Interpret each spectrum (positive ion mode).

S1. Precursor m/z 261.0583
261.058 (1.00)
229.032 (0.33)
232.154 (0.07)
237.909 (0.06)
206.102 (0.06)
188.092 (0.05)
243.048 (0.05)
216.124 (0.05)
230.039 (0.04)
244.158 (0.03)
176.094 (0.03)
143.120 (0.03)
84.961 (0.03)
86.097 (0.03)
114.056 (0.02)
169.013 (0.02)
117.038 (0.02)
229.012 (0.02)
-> Likely formula C8H14O8 ([M+Na]+, ion C8H14NaO8+). (p = 0.94). It comes off at 0.5 min.
Fragment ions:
261.058: C8H14NaO8+ precursor
243.048: C8H12NaO7+ loss of H2O
229.032: C7H10NaO7+ loss of CH4O
169.013: C7H5O5+ loss of CH9NaO3
Chance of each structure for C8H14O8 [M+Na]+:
COC1(C(=O)O)OC(CO)C(O)C(O)C1O, p=0.18
something else, p=0.82

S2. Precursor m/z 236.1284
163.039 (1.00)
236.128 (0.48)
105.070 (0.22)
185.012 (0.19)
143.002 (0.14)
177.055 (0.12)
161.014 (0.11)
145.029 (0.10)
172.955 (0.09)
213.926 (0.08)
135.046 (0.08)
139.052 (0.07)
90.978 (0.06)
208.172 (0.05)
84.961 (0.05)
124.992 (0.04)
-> Ion formula C13H18NO3+; adduct and structure open. Class: Cinnamic acids and derivatives. (p = 0.99). It comes off at 1.0 min.
Fragment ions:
236.128: C13H18NO3+ precursor
177.055: C10H9O3+ loss of C3H9N
163.039: C9H7O3+ loss of C4H11N
105.070: C8H9+

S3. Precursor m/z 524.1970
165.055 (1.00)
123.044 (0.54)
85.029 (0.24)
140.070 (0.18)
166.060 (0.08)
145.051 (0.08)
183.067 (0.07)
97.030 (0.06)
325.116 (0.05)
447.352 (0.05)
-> Likely formula C21H30O14 ([M+NH4]+, ion C21H34NO14+). Class: Organooxygen compounds. (p = 0.99). It comes off at 1.2 min.
Fragment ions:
165.055: C9H9O3+
123.044: C7H7O2+
85.029: C4H5O2+
Chance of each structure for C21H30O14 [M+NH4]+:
Perseitol Heptaacetate, CC(=O)OCC(OC(C)=O)C(OC(C)=O)C(OC(C)=O)C(OC(C)=O)C(COC(C)=O)OC(C)=O, p=0.14
something else, p=0.86

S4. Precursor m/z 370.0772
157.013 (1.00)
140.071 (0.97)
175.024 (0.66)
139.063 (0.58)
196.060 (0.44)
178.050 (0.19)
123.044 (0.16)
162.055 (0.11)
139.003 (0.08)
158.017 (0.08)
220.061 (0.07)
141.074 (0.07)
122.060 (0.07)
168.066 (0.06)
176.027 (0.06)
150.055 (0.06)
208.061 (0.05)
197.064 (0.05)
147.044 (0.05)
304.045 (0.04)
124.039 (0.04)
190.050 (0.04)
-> Likely formula C15H15NO10 ([M+H]+, ion C15H16NO10+). (p = 0.88). It comes off at 1.5 min.
Fragment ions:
304.045: C14H10NO7+ loss of CH6O3
220.061: C11H10NO4+
208.061: C10H10NO4+
196.060: C9H10NO4+
190.050: C10H8NO3+
178.050: C9H8NO3+
175.024: C6H7O6+
168.066: C8H10NO3+
162.055: C9H8NO2+
157.013: C6H5O5+
150.055: C8H8NO2+
147.044: C9H7O2+
140.071: C7H10NO2+
139.063: C7H9NO2+•
124.039: C6H6NO2+
123.044: C7H7O2+
122.060: C7H8NO+

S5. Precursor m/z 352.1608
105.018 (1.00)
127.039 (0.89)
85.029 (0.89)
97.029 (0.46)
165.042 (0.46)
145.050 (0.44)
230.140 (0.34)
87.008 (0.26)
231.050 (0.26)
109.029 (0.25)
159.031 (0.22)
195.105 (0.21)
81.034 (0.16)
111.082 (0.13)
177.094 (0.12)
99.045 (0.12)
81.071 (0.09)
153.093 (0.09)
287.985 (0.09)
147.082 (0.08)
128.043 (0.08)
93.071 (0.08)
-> Ion formula C14H26NO9+; adduct and structure open. (p = 1.00). It comes off at 2.2 min.
Fragment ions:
230.140: C11H20NO4+
165.042: C8H7NO3+•
159.031: C9H5NO2+•
145.050: C6H9O4+
127.039: C6H7O3+
109.029: C6H5O2+
105.018: C3H5O4+
99.045: C5H7O2+
97.029: C5H5O2+
93.071: C7H9+
87.008: C3H3O3+
85.029: C4H5O2+
81.034: C5H5O+

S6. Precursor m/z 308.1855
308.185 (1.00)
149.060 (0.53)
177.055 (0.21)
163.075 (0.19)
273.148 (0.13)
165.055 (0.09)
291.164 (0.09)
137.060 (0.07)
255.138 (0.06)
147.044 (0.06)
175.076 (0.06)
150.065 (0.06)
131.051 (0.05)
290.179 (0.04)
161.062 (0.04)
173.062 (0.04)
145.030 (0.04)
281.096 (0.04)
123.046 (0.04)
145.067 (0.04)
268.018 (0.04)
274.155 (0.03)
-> Ion formula C17H26NO4+; adduct and structure open. (p = 0.99). It comes off at 2.3 min.
Fragment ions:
308.185: C17H26NO4+ precursor
273.148: C17H21O3+ loss of H2O + NH3
255.138: C17H19O2+ loss of 2 H2O + NH3
177.055: C10H9O3+
175.076: C11H11O2+
165.055: C9H9O3+
163.075: C10H11O2+
149.060: C9H9O2+
147.044: C9H7O2+
137.060: C8H9O2+

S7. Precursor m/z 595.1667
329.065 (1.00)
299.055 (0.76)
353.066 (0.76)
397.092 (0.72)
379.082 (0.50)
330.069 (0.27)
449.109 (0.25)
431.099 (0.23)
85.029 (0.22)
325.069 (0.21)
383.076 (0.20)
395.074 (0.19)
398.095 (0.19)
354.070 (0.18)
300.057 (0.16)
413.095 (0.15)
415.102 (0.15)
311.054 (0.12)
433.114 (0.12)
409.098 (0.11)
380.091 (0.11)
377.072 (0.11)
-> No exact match. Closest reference: Neoeriocitrin, CC1OC(OC2C(Oc3cc(O)c4c(c3)OC(c3ccc(O)c(O)c3)CC4=O)OC(CO)C(O)C2O)C(O)C(O)C1O ([M+H-H2O]+ 579.1708), shifted by +15.9949 (+O). Ion formula C27H31O15+. Suggests an extra oxygen (hydroxylated or oxidized form). The formula is firmer than the structure. It comes off at 2.3 min.
Fragment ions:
449.109: C21H21O11+
433.114: C21H21O10+
431.099: C21H19O10+
415.102: C21H19O9+
413.095: C14H21O14+
397.092: C21H17O8+
383.076: C20H15O8+
380.091: C21H16O7+•
377.072: C14H17O12+
353.066: C19H13O7+
329.065: C17H13O7+
325.069: C18H13O6+
311.054: C17H11O6+
299.055: C16H11O6+
85.029: C4H5O2+

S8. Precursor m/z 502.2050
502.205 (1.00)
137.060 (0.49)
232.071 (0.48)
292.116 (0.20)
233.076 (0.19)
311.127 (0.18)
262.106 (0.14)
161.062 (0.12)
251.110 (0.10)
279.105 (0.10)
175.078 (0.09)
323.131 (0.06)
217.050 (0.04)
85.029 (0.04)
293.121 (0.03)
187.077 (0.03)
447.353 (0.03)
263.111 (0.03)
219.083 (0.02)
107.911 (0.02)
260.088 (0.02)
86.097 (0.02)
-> Ion formula C24H33NNaO9+; adduct and structure open. This ion alone may not settle the call. (p = 0.96). It comes off at 2.4 min.
Fragment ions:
502.205: C24H33NNaO9+ precursor
323.131: C11H24NaO9+
292.116: C13H19NNaO5+
279.105: C9H20NaO8+
232.071: C11H13NaO4+•
219.083: C7H16NaO6+
217.050: C12H9O4+
137.060: C8H9O2+
86.097: C5H12N+
85.029: C4H5O2+

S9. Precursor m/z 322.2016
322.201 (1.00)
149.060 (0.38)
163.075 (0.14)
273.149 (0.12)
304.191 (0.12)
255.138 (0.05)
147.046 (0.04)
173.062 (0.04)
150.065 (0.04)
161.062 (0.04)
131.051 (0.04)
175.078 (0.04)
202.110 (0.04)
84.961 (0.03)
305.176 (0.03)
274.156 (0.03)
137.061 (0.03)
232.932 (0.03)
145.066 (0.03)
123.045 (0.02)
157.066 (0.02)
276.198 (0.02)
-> Ion formula C18H28NO4+; adduct and structure open. (p = 0.99). It comes off at 2.8 min.
Fragment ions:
322.201: C18H28NO4+ precursor
305.176: C18H25O4+ loss of NH3
304.191: C18H26NO3+ loss of H2O
276.198: C17H26NO2+ loss of CH2O2
273.149: C17H21O3+ loss of CH7NO
255.138: C17H19O2+ loss of CH9NO2
163.075: C10H11O2+
149.060: C9H9O2+
123.045: C7H7O2+

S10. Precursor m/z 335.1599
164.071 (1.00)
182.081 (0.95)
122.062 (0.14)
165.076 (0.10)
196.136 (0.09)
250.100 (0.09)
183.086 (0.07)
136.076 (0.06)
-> Ion formula C17H23N2O5+; adduct and structure open. (p = 0.97). It comes off at 2.8 min.
Fragment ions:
182.081: C9H12NO3+
164.071: C9H10NO2+
136.076: C8H10NO+
Chance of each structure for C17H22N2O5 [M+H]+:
CC(=O)c1c(C)[nH]c(C(=O)N2CC3COCCC3(C(=O)O)C2)c1C, p=0.34
something else, p=0.66

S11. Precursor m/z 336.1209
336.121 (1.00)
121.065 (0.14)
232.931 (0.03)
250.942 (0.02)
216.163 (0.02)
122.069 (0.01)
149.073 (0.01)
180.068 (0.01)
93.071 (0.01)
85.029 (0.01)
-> Ion formula C15H23KNO5+; adduct and structure open. This ion alone may not settle the call. (p = 0.91). It comes off at 3.1 min.
Fragment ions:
336.121: C15H23KNO5+ precursor
149.073: C8H14K+
121.065: C8H9O+
93.071: C7H9+
85.029: C4H5O2+

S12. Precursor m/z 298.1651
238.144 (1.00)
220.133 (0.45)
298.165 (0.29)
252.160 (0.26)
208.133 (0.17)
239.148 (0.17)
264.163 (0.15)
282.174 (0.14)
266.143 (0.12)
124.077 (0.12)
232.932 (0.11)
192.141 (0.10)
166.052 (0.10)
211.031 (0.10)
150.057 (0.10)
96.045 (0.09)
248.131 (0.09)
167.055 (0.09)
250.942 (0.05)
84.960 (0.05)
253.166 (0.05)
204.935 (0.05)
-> Ion formula C15H24NO5+; adduct and structure open. (p = 0.96). It comes off at 3.2 min.
Fragment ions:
298.165: C15H24NO5+ precursor
252.160: C14H22NO3+ loss of CH2O2
238.144: C13H20NO3+ loss of C2H4O2
220.133: C13H18NO2+ loss of C2H6O3
208.133: C12H18NO2+ loss of C3H6O3
96.045: C5H6NO+

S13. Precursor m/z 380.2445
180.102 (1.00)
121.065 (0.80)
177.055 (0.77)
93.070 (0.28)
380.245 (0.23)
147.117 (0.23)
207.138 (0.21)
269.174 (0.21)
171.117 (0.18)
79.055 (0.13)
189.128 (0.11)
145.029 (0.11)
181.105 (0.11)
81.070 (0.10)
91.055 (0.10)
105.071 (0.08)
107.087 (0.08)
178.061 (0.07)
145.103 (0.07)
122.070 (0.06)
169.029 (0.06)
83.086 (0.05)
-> Ion formula probably C21H34NO5+. (p = 0.56). It comes off at 3.2 min.
Fragment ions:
380.245: C21H34NO5+ precursor
269.174: C15H25O4+
207.138: C13H19O2+
189.128: C13H17O+
180.102: C10H14NO2+
177.055: C10H9O3+
171.117: C13H15+
147.117: C11H15+
145.029: C9H5O2+
121.065: C8H9O+
107.087: C8H11+
93.070: C7H9+
91.055: C7H7+
83.086: C6H11+
81.070: C6H9+
79.055: C6H7+

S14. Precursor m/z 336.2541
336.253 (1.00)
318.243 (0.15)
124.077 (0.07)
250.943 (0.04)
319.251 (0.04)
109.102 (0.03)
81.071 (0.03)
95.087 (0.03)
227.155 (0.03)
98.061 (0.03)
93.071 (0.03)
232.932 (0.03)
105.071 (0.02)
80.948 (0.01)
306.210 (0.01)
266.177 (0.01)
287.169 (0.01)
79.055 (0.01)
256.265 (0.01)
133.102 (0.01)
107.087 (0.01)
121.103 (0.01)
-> Ion formula C20H34NO3+; adduct and structure open. (p = 0.99). It comes off at 3.6 min.
Fragment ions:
336.253: C20H34NO3+ precursor
319.251: C20H33NO2+•
318.243: C20H32NO2+ loss of H2O
266.177: C15H24NO3+ loss of C5H10
133.102: C10H13+
107.087: C8H11+
105.071: C8H9+
95.087: C7H11+
93.071: C7H9+
81.071: C6H9+
79.055: C6H7+

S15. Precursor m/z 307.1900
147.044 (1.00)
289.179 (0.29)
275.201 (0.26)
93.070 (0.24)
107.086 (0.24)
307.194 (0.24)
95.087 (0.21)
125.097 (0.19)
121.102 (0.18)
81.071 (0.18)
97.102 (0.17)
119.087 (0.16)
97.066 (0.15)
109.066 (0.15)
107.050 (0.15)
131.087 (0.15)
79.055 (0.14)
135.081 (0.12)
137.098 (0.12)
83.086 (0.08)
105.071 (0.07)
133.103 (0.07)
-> Ion formula probably C18H27O4+. (p = 0.63). It comes off at 3.7 min.
Fragment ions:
307.194: C18H27O4+ precursor
289.179: C18H25O3+ loss of H2O
147.044: C9H7O2+
135.081: C9H11O+
107.086: C8H11+
105.071: C8H9+
97.102: C7H13+
97.066: C6H9O+
95.087: C7H11+
93.070: C7H9+
83.086: C6H11+
81.071: C6H9+
79.055: C6H7+

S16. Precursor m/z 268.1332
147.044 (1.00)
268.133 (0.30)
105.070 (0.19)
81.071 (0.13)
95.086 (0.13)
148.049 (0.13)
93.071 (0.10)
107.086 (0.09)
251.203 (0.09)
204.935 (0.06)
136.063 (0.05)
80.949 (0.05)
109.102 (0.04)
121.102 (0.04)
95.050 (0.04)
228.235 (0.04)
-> Ion formula C17H18NO2+; adduct and structure open. (p = 1.00). It comes off at 3.8 min.
Fragment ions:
268.133: C17H18NO2+ precursor
147.044: C9H7O2+
121.102: C9H13+
109.102: C8H13+
107.086: C8H11+
105.070: C8H9+
95.086: C7H11+
95.050: C6H7O+
93.071: C7H9+
81.071: C6H9+

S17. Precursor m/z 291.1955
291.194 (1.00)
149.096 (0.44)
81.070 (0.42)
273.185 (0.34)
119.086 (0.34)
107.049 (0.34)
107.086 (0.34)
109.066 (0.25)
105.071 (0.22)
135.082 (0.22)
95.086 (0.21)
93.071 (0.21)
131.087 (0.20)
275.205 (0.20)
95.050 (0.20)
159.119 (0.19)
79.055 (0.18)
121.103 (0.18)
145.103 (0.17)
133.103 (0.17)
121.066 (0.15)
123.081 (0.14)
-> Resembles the [M+H-H2O]+ spectrum of FA 18:3;O2 (m/z 293.2111); the precursor differs by -H2. Ion formula C18H27O3+. The formula is firmer than the structure. It comes off at 3.9 min.
Fragment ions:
291.194: C18H27O3+ precursor
273.185: C18H25O2+ loss of H2O
149.096: C10H13O+
123.081: C8H11O+
121.066: C8H9O+
119.086: C9H11+
109.066: C7H9O+
107.086: C8H11+
107.049: C7H7O+
95.086: C7H11+
95.050: C6H7O+
93.071: C7H9+
81.070: C6H9+
79.055: C6H7+

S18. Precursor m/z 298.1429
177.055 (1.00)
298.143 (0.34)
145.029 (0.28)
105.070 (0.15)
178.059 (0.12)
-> Ion formula C18H20NO3+; adduct and structure open. Class: Cinnamic acids and derivatives. (p = 1.00). It comes off at 3.9 min.
Fragment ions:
298.143: C18H20NO3+ precursor
177.055: C10H9O3+
145.029: C9H5O2+
105.070: C8H9+

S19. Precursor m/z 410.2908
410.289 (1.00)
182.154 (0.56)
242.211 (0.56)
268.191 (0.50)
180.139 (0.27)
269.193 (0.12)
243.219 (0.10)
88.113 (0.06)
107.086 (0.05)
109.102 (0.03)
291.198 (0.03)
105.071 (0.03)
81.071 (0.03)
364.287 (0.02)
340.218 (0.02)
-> Ion formula probably C23H40NO5+. (p = 0.82). It comes off at 4.1 min.
Fragment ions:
410.289: C23H40NO5+ precursor
268.191: C15H26NO3+
242.211: C14H28NO2+
182.154: C11H20NO+
180.139: C11H18NO+
109.102: C8H13+
107.086: C8H11+
105.071: C8H9+
88.113: C5H14N+
81.071: C6H9+

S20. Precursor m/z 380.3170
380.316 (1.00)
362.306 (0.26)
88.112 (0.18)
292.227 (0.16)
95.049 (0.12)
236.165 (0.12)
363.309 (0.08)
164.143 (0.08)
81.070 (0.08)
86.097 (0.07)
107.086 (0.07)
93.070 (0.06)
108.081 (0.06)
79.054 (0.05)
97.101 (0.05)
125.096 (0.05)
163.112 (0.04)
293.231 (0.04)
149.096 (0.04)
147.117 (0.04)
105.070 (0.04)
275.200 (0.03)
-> Ion formula C23H42NO3+; adduct and structure open. (p = 0.97). It comes off at 4.5 min.
Fragment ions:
380.316: C23H42NO3+ precursor
362.306: C23H40NO2+ loss of H2O
292.227: C18H30NO2+ loss of C5H12O
236.165: C14H22NO2+
164.143: C11H18N+
163.112: C11H15O+
149.096: C10H13O+
147.117: C11H15+
125.096: C8H13O+
108.081: C7H10N+
107.086: C8H11+
105.070: C8H9+
97.101: C7H13+
95.049: C6H7O+
93.070: C7H9+
88.112: C5H14N+
86.097: C5H12N+
81.070: C6H9+
79.054: C6H7+

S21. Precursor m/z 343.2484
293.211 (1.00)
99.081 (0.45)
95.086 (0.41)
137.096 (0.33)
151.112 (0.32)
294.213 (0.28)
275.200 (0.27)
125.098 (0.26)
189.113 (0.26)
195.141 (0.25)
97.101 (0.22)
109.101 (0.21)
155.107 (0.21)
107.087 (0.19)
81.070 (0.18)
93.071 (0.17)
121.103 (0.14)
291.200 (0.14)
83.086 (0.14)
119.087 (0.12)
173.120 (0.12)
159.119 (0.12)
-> Likely formula C19H34O5 ([M+H]+, ion C19H35O5+). Class: Fatty Acyls. (p = 0.96). It comes off at 4.7 min.
Fragment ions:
293.211: C18H29O3+ loss of CH6O2
275.200: C18H27O2+ loss of CH8O3
189.113: C9H17O4+
155.107: C9H15O2+
151.112: C10H15O+
137.096: C9H13O+
109.101: C8H13+
99.081: C6H11O+
97.101: C7H13+
95.086: C7H11+
93.071: C7H9+
83.086: C6H11+
81.070: C6H9+

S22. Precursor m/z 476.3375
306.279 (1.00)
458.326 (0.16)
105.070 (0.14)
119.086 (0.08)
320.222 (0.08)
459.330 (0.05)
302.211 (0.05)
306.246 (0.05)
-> Ion formula C28H46NO5+; adduct and structure open. (p = 0.95). It comes off at 4.9 min.
Fragment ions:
458.326: C28H44NO4+ loss of H2O
320.222: C19H30NO3+
306.279: C20H36NO+
302.211: C19H28NO2+
119.086: C9H11+
105.070: C8H9+

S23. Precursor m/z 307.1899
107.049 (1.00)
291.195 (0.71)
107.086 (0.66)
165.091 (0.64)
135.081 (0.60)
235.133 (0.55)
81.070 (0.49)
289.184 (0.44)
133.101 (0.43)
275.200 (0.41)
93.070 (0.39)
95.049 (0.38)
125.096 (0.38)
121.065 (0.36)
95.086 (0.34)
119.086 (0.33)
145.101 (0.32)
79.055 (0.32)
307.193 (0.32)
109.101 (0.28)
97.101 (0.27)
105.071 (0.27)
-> Ion formula C18H27O4+; adduct and structure open. (p = 0.99). It comes off at 4.9 min.
Fragment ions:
307.193: C18H27O4+ precursor
235.133: C14H19O3+ loss of C4H8O
165.091: C10H13O2+
145.101: C11H13+
135.081: C9H11O+
133.101: C10H13+
125.096: C8H13O+
121.065: C8H9O+
119.086: C9H11+
109.101: C8H13+
107.086: C8H11+
107.049: C7H7O+
97.101: C7H13+
95.086: C7H11+
95.049: C6H7O+
93.070: C7H9+
81.070: C6H9+
79.055: C6H7+

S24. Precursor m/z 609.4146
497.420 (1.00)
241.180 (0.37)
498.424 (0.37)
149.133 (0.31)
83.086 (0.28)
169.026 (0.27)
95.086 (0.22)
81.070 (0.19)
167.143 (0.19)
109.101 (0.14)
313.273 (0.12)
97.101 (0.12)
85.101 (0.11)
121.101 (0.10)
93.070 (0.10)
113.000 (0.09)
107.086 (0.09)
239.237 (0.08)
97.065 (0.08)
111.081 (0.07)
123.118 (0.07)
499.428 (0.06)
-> Likely formula C31H61O9P ([M+H]+, ion C31H62O9P+). Class: Glycerophospholipids. (p = 0.91). It comes off at 5.2 min.
Fragment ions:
497.420: C30H57O5+
313.273: C19H37O3+
241.180: C14H25O3+
239.237: C16H31O+
169.026: C4H10O5P+
167.143: C11H19O+
149.133: C11H17+
121.101: C9H13+
113.000: CH6O4P+
111.081: C7H11O+
109.101: C8H13+
107.086: C8H11+
97.101: C7H13+
97.065: C6H9O+
95.086: C7H11+
93.070: C7H9+
85.101: C6H13+
83.086: C6H11+
81.070: C6H9+
Chance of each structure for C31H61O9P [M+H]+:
CCCCCCCCCCCCCCCC(=O)OCC(COP(=O)(O)OC)OC(=O)CCCCCCCCCCO (in silico), p=0.16
CCCCCCCCCCCCCCCC(=O)OC(COC(=O)CCCCCCCCCCO)COP(=O)(O)OC (in silico), p=0.03
something else, p=0.81

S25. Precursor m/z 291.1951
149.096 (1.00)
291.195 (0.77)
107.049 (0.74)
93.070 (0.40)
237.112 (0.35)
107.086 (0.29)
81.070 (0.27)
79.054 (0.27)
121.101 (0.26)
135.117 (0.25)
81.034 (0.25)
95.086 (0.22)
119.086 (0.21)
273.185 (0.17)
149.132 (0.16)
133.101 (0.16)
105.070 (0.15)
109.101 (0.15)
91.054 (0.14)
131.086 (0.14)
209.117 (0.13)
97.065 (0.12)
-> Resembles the [M+H-H2O]+ spectrum of FA 18:3;O (m/z 277.2162); the precursor differs by +O -H2. That gives C18H27O3+. The scaffold is a hypothesis. It comes off at 5.3 min.
Fragment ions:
291.195: C18H27O3+ precursor
273.185: C18H25O2+ loss of H2O
149.132: C11H17+
149.096: C10H13O+
135.117: C10H15+
133.101: C10H13+
131.086: C10H11+
121.101: C9H13+
119.086: C9H11+
109.101: C8H13+
107.086: C8H11+
107.049: C7H7O+
105.070: C8H9+
97.065: C6H9O+
95.086: C7H11+
93.070: C7H9+
91.054: C7H7+
81.070: C6H9+
81.034: C5H5O+
79.054: C6H7+

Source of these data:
Organism or sample type: Zea mays
Instrument: Q-Exactive
Preparation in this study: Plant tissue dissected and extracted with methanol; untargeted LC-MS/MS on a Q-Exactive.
Study design: Corn tissue was incubated with Bacillus subtilis and compared with untreated control corn. Plant tissues were dissected and extracted with methanol for untargeted LC-MS/MS profiling, with samples arranged in multi-well plates.
Material: corn plant tissue
Treatment: untreated control
Extract: methanol
Project: Corn-Bacillus Interaction V
Repository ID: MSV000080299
